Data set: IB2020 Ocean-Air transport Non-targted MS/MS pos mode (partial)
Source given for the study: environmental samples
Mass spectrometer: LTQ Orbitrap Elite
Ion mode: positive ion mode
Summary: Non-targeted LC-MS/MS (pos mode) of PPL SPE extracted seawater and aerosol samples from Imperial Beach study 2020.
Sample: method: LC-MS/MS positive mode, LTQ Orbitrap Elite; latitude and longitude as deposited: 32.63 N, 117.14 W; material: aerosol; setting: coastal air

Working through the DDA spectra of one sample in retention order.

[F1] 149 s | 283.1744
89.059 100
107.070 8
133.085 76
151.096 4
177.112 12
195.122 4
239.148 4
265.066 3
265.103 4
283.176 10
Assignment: Neutral losses: C4H8O2 (C4H8O2) to 195.122. [M+H]+ of Hexaethylene glycol (C12H26O7); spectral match. OCCOCCOCCOCCOCCOCCO

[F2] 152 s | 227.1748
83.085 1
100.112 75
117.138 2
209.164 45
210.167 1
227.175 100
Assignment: Fragment formulas: 209.164 C12H21N2O+, 100.112 C6H14N+. The ion is C12H23N2O2+. Confidence 1.00.

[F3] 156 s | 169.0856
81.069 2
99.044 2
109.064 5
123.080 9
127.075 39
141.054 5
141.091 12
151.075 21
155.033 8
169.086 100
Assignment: Peaks explained: 151.075 C9H11O2+, 141.091 C8H13O2+, 127.075 C7H11O2+, 123.080 C8H11O+. Ion C9H13O3+, likely [M+H]+ of C9H12O3; structure open. Confidence 0.91.
Candidates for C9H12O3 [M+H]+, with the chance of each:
3-methyl-4,7-dioxooct-2-enal, CC(=O)CCC(=O)C(C)=CC=O: 0.06
3-acetyl-4-methylhex-3-ene-2,5-dione, CC(=O)C(C)=C(C(C)=O)C(C)=O: 0.05
4-acetylhept-3-ene-2,6-dione, CC(=O)C=C(CC(C)=O)C(C)=O: 0.04
CC(=O)C1=C(C)OC2OCCC12: 0.04
something else: 0.81

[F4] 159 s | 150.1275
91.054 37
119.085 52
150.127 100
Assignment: Assigned ions: 119.085 C9H11+, 91.054 C7H7+. The ion is C10H16N+. Class: Benzene and substituted derivatives. Confidence 1.00.

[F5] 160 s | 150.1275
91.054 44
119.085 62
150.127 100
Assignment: The ion is C10H16N+. Class: Benzene and substituted derivatives. Confidence 1.00.

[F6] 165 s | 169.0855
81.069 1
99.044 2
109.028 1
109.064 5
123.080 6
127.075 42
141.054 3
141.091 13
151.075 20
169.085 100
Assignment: Fragments: 151.075 C9H11O2+, 141.091 C8H13O2+, 127.075 C7H11O2+, 123.080 C8H11O+. Ion C9H13O3+, likely [M+H]+ of C9H12O3; structure open. Confidence 0.92.
Candidates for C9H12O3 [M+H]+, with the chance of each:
3-methyl-4,7-dioxooct-2-enal, CC(=O)CCC(=O)C(C)=CC=O: 0.06
3-acetyl-4-methylhex-3-ene-2,5-dione, CC(=O)C(C)=C(C(C)=O)C(C)=O: 0.05
4-acetylhept-3-ene-2,6-dione, CC(=O)C=C(CC(C)=O)C(C)=O: 0.04
CC(=O)C1=C(C)OC2OCCC12: 0.04
something else: 0.81

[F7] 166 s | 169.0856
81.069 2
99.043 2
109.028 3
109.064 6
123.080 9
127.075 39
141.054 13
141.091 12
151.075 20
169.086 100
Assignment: Fragments: 151.075 C9H11O2+, 141.054 C7H9O3+, 127.075 C7H11O2+. Ion C9H13O3+, likely [M+H]+ of C9H12O3; structure open. Confidence 0.82.
Candidates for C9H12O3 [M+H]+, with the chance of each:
3-methyl-2-(3-oxobutyl)-2H-furan-5-one, CC(=O)CCC1OC(=O)C=C1C: 0.11
3,5-dimethyl-5-(2-oxopropyl)furan-2-one, CC(=O)CC1(C)C=C(C)C(=O)O1: 0.04
8-oxaspiro[4.5]decane-7,9-dione, O=C1CC2(CCCC2)CC(=O)O1: 0.03
something else: 0.82

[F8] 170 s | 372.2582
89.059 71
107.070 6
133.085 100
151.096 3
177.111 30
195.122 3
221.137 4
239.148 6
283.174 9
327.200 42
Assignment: Fragments: 327.200 C14H31O8+, 133.085 C6H13O3+, 89.059 C4H9O2+. Ion C16H38NO8+, likely [M+NH4]+ of C16H34O8; structure open. Confidence 0.95.
Candidates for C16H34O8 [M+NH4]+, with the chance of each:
CCOCCOCCOCCOCCOCCOCCOCCO: 0.20
something else: 0.80

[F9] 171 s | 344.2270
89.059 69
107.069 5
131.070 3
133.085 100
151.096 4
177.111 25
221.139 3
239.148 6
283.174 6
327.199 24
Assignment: Assigned ions: 177.111 C8H17O4+, 133.085 C6H13O3+, 89.059 C4H9O2+. [M+NH4]+ of C14H30O8: heptaethylene glycol, OCCOCCOCCOCCOCCOCCOCCO. Class: Organooxygen compounds. Confidence 0.95.
Candidates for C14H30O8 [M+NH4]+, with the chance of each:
heptaethylene glycol, OCCOCCOCCOCCOCCOCCOCCO: 0.95
something else: 0.05

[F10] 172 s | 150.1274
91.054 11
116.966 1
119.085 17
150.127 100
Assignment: Peaks explained: 119.085 C9H11+, 91.054 C7H7+. The ion is C10H16N+. Class: Benzene and substituted derivatives. Confidence 1.00.

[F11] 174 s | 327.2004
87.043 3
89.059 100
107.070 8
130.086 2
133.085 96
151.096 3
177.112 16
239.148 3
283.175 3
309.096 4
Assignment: The ion is C14H31O8+. Confidence 1.00.

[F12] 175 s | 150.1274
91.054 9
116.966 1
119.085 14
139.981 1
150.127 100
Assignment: The ion is C10H16N+. Class: Benzene and substituted derivatives. Confidence 1.00.

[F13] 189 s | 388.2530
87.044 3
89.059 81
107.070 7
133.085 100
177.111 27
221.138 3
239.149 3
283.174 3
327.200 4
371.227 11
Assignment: Fragment formulas: 371.227 C16H35O9+, 177.111 C8H17O4+, 133.085 C6H13O3+, 107.070 C4H11O3+, 89.059 C4H9O2+. [M+NH4]+ of C16H34O9: Octaethylene glycol, OCCOCCOCCOCCOCCOCCOCCOCCO. Class: Organooxygen compounds. Confidence 0.90.
Candidates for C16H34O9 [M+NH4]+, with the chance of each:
Octaethylene glycol, OCCOCCOCCOCCOCCOCCOCCOCCO: 0.90
something else: 0.10

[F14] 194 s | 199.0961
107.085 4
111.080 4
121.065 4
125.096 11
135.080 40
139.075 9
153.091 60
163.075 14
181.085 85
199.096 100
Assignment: Fragment formulas: 181.085 C10H13O3+, 153.091 C9H13O2+, 135.080 C9H11O+. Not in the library, but it fragments like Terrein (CC=CC1=CC(=O)C(O)C1O) offset by +44.0262 = +C2H4O. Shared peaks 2, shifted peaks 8. Ion C10H15O4+, neutral C10H14O4. The link is tentative.

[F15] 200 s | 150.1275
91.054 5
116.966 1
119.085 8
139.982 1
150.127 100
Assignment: The ion is C10H16N+. Confidence 1.00.

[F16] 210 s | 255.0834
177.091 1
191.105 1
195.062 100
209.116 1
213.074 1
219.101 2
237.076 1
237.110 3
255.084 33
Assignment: Ion C10H16NaO6+, likely [M+Na]+ of C10H16O6; structure open. Confidence 0.98.
Candidates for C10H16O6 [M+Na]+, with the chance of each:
4-acetyloxyoctanedioic acid, CC(=O)OC(CCCC(=O)O)CCC(=O)O: 0.09
3-(2-acetyloxypropan-2-yl)pentanedioic acid, CC(=O)OC(C)(C)C(CC(=O)O)CC(=O)O: 0.04
something else: 0.87

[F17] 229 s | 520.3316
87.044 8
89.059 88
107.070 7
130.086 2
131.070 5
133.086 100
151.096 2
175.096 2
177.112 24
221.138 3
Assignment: Peaks explained: 221.138 C10H21O5+, 177.112 C8H17O4+, 133.086 C6H13O3+, 131.070 C6H11O3+, 89.059 C4H9O2+, 87.044 C4H7O2+. [M+NH4]+ of undecaethylene glycol (C22H46O12); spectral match. OCCOCCOCCOCCOCCOCCOCCOCCOCCOCCOCCO A positional isomer or stereoisomer could give the same spectrum.

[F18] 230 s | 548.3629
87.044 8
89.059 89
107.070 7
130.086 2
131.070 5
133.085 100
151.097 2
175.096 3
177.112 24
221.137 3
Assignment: Ion C24H54NO12+, likely [M+NH4]+ of C24H50O12; structure open. Class: Organooxygen compounds. Confidence 0.95.
Candidates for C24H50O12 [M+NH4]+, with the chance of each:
CCOCCOCCOCCOCCOCCOCCOCCOCCOCCOCCOCCO (in silico): 0.13
something else: 0.87

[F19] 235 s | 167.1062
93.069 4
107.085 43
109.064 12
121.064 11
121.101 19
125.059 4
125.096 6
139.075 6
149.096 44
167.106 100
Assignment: Fragment formulas: 149.096 C10H13O+, 121.101 C9H13+, 107.085 C8H11+. The ion is C10H15O2+. Confidence 1.00.

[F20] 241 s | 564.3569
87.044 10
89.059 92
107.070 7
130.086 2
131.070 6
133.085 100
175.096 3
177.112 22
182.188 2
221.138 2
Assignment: Assigned ions: 177.112 C8H17O4+, 133.085 C6H13O3+, 89.059 C4H9O2+. Level 3: C24H50O13 | [M+NH4]+ | dodecaethylene glycol or isomer | OCCOCCOCCOCCOCCOCCOCCOCCOCCOCCOCCOCCO. Class: Organooxygen compounds.

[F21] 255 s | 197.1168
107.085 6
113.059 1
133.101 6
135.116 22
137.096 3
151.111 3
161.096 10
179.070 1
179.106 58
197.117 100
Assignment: Peaks explained: 179.106 C11H15O2+, 161.096 C11H13O+, 135.116 C10H15+, 133.101 C10H13+. [M+H]+ of Loliolide (C11H16O3); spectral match. CC1(C)CC(O)CC2(C)OC(=O)C=C12. Class: Benzofurans.

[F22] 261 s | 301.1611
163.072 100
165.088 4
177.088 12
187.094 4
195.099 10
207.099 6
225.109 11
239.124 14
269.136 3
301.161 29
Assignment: Fragments: 239.124 C9H15N6O2+, 163.072 C6H7N6+. Ion C11H21N6O4+, likely [M+H]+ of C11H20N6O4; structure open. Confidence 0.94.
Candidates, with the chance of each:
COCNc1nc(N(CO)COC)nc(N(CO)COC)n1 as [M+H-H2O]+: 0.18
COCNc1nc(NC(C)=O)nc(N(COC)COC)n1 as [M+H]+: 0.07
COCN(CO)c1nc(NCO)nc(N(COC)COC)n1 as [M+H-H2O]+: 0.06
COCNc1nc(N(C)COC)nc(N(C=O)COC)n1 as [M+H]+: 0.04
something else: 0.65

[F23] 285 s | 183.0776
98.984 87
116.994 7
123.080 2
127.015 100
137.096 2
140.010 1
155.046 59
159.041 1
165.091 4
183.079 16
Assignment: Peaks explained: 155.046 C4H12O4P+, 127.015 C2H8O4P+, 98.984 H4O4P+. [M+H]+ of C6H15O4P: Triethyl phosphate, CCOP(=O)(OCC)OCC. Class: Organic phosphoric acids and derivatives. Confidence 0.97.
Candidates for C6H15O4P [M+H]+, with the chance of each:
Triethyl phosphate, CCOP(=O)(OCC)OCC: 0.97
something else: 0.03

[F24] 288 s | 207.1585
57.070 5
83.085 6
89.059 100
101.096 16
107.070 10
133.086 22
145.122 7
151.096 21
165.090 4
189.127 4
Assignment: Fragment formulas: 133.086 C6H13O3+, 89.059 C4H9O2+. [M+H]+ of C10H22O4: Triethylene glycol monobutyl ether, CCCCOCCOCCOCCO. Class: Organooxygen compounds. Confidence 0.95.
Candidates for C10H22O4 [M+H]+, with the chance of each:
Triethylene glycol monobutyl ether, CCCCOCCOCCOCCO: 0.95
something else: 0.05

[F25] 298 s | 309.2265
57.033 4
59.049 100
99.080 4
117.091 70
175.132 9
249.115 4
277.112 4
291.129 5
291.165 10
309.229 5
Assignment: Ion C15H33O6+, likely [M+H]+ of C15H32O6; structure open. Confidence 0.99.
Candidates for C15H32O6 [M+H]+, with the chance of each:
PPG (5), CC(O)COC(C)COC(C)COC(C)COC(C)CO: 0.30
CC(O)COCC(C)OC(C)COCC(C)OC(C)CO: 0.04
CC(O)COC(C)COCC(C)OCC(C)OCC(C)O: 0.04
something else: 0.62

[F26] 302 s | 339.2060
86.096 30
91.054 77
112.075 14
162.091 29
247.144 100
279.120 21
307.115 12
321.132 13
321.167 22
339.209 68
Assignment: Ion C21H27N2O2+, likely [M+H]+ of C21H26N2O2; structure open. Confidence 0.90.

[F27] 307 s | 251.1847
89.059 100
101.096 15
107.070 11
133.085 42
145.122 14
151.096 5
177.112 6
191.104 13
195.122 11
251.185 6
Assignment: [M+H]+, C12H26O5, CCCCOCCOCCOCCOCCO, Tetraethyleneglycol monobutyl ether [level 2]

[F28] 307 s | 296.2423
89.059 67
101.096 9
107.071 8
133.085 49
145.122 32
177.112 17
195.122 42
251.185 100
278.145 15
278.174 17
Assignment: Fragments: 251.185 C12H27O5+, 89.059 C4H9O2+. Ion C14H34NO5+, likely [M+NH4]+ of C14H30O5; structure open. Confidence 0.96.
Candidates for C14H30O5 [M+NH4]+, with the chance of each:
1-[2-[2-[2-(2-ethoxyethoxy)ethoxy]ethoxy]ethoxy]butane, CCCCOCCOCCOCCOCCOCC: 0.36
something else: 0.64

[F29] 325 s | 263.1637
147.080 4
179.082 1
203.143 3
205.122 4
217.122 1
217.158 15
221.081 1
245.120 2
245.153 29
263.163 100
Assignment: Fragment formulas: 245.153 C16H21O2+, 217.158 C15H21O+, 217.122 C14H17O2+, 205.122 C13H17O2+, 203.143 C14H19O+, 147.080 C10H11O+. The ion is C16H23O3+. Confidence 1.00.

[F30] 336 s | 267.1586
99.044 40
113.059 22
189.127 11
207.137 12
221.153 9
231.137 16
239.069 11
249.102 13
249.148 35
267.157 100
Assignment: The ion is C15H23O4+. Confidence 1.00.

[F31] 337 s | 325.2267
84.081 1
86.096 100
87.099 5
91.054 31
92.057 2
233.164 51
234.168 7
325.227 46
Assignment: Main product ions: 233.164 C14H21N2O+, 91.054 C7H7+, 86.096 C5H12N+. The ion is C21H29N2O+. Class: Carboxylic acids and derivatives. Confidence 1.00.

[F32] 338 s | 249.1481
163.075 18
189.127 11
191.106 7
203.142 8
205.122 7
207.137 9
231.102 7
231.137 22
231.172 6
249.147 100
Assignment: Assigned ions: 231.137 C15H19O2+, 207.137 C13H19O2+, 189.127 C13H17O+, 163.075 C10H11O2+. The ion is C15H21O3+. Confidence 1.00.

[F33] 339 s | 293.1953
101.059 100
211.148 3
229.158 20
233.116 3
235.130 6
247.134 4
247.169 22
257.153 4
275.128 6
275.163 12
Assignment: The ion is C14H29O6+. Confidence 0.98.

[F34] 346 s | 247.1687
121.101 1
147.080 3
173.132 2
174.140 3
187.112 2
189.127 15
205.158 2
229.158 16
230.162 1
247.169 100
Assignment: Assigned ions: 229.158 C16H21O+, 189.127 C13H17O+. The ion is C16H23O2+. Confidence 1.00.

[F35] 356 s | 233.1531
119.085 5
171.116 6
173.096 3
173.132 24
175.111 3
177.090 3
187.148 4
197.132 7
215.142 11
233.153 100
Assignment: Fragment formulas: 215.142 C15H19O+, 197.132 C15H17+, 173.132 C13H17+. The ion is C15H21O2+. Confidence 1.00.

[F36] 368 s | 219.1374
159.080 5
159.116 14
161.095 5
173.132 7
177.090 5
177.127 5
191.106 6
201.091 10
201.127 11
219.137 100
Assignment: Assigned ions: 201.127 C14H17O+, 191.106 C12H15O2+, 177.090 C11H13O2+, 173.132 C13H17+, 159.116 C12H15+, 159.080 C11H11O+. The ion is C14H19O2+. Confidence 1.00.

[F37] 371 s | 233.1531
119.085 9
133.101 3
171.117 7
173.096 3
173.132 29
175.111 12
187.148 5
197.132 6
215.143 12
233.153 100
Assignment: Fragments: 215.143 C15H19O+, 175.111 C12H15O+, 173.132 C13H17+. The ion is C15H21O2+. Confidence 1.00.

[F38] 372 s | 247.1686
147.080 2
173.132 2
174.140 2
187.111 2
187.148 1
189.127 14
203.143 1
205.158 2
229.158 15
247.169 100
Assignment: Assigned ions: 229.158 C16H21O+, 205.158 C14H21O+, 189.127 C13H17O+, 147.080 C10H11O+. The ion is C16H23O2+. Confidence 1.00.
